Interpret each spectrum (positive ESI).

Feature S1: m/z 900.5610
strong (>30%): 597.4877 598.4923
medium (5-30%): 188.0932 220.0382 268.0601 [C15H10NO4+] 304.0786 [C8H19NO9P+] 324.9988 599.4936 782.5709 [C44H81NO8P+]
weak (<5%): 146.9821 184.0745 [C5H15NO4P+] 206.1012 263.2386 577.5112 783.5781 816.5051 897.7493 900.5638 [precursor]
-> Composition C47H83NO13P+; not identified further. Class: Glycerophospholipids. Eluted at 9.5 min.

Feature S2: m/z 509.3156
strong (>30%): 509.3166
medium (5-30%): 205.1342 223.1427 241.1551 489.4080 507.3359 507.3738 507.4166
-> Unknown. Eluted at 9.6 min.

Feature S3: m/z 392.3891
strong (>30%): 308.2952 [C20H38NO+] 392.3899 [precursor]
medium (5-30%): 84.0445 [C4H6NO+] 93.0692 [C7H9+] 100.0754 [C5H10NO+] 107.0852 [C8H11+] 109.1012 [C8H13+] 110.0980 135.1173 [C10H15+] 168.1385 [C10H18NO+] 306.3185 309.3010 320.3321 [C22H42N+] 324.3259 [C21H42NO+] 334.3477 [C23H44N+] 336.3254 [C22H42NO+]
weak (<5%): 123.1164 [C9H15+] 307.3179
-> C26H50NO+ fits the precursor and fragments; [M+H]+ of C26H49NO. Structure not assigned. Eluted at 9.7 min.

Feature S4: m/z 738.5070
strong (>30%): 597.4883 [C39H65O4+] 598.4926
medium (5-30%): 184.0730 [C5H15NO4P+] 263.2379 [C18H31O+] 599.4968
weak (<5%): 81.0704 95.0854 109.1007 121.1010 [C9H13+] 133.1011 135.1173 260.2375 261.2212 304.2646 [C20H34NO+] 306.2794 335.2605 337.2740 597.3941
-> Composition C41H73NO8P+; not identified further. Class: Glycerophospholipids. Eluted at 9.7 min.

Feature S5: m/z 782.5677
strong (>30%): 146.9816 [C2H5NaO4P+] 184.0737 577.5189 599.5015 [C37H68NaO4+] 723.4943 [C39H73NaO8P+] 782.5685 [precursor]
medium (5-30%): 86.0973 [C5H12N+] 185.0777 578.5232 600.5076 724.4971
weak (<5%): 147.9843 164.9921 [C2H7NaO5P+] 265.2539 467.2524 579.5200 601.5105 725.4975
-> Composition C42H82NNaO8P+; not identified further. Eluted at 9.7 min.

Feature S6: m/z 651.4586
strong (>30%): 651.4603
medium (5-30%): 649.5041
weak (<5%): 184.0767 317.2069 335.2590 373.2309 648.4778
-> Unassigned. Eluted at 9.9 min.

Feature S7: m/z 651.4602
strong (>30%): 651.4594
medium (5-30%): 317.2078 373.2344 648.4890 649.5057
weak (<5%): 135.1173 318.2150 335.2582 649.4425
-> Unassigned. Eluted at 9.9 min.

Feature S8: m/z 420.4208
strong (>30%): 420.4211 [precursor]
medium (5-30%): 100.0758 [C5H10NO+] 107.0858 [C8H11+] 109.1008 [C8H13+] 112.0763 [C6H10NO+] 135.1165 [C10H15+] 334.3479 [C23H44N+] 336.3270 [C22H42NO+] 337.3306 352.3585 [C23H46NO+] 362.3796 [C25H48N+] 364.3581 [C24H46NO+] 365.3624
weak (<5%): 84.0446 [C4H6NO+] 93.0697 [C7H9+] 123.1173 [C9H15+] 168.1395 348.3615 [C24H46N+]
-> C28H54NO+ fits the precursor and fragments; [M+H]+ of C28H53NO. Structure not assigned. Eluted at 10.3 min.

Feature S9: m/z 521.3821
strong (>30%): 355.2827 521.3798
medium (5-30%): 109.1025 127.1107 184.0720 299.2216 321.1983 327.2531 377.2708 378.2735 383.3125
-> Unknown. Eluted at 10.4 min.

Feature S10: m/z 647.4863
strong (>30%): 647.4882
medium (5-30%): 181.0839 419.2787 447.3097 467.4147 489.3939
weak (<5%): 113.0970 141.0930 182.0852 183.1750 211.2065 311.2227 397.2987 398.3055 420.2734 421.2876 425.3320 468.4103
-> No annotation. Eluted at 11.2 min.

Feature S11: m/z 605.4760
strong (>30%): 605.4753 [precursor]
medium (5-30%): 355.2848 [C21H39O4+] 377.2658 [C21H38NaO4+] 383.3159 [C23H43O4+] 467.4108 [C29H55O4+] 489.3916 [C29H54NaO4+]
weak (<5%): 85.1012 [C6H13+] 95.0862 [C7H11+] 99.0809 [C6H11O+] 109.1022 [C8H13+] 183.1739 [C12H23O+] 211.2050 [C14H27O+] 356.2894 378.2708 384.3185 405.2971 [C23H42NaO4+] 468.4133 490.3940
-> Tentative composition C35H66NaO6+. Eluted at 12.1 min.

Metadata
Source given for the study: food metagenome
MS platform: maXis
Preparation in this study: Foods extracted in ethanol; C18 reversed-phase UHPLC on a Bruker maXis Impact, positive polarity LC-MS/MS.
Extract: ethanol
Method: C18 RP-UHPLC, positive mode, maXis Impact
Material: food
Dose: 1x dilution
Title: FOOD Project - Plate 1
Accession: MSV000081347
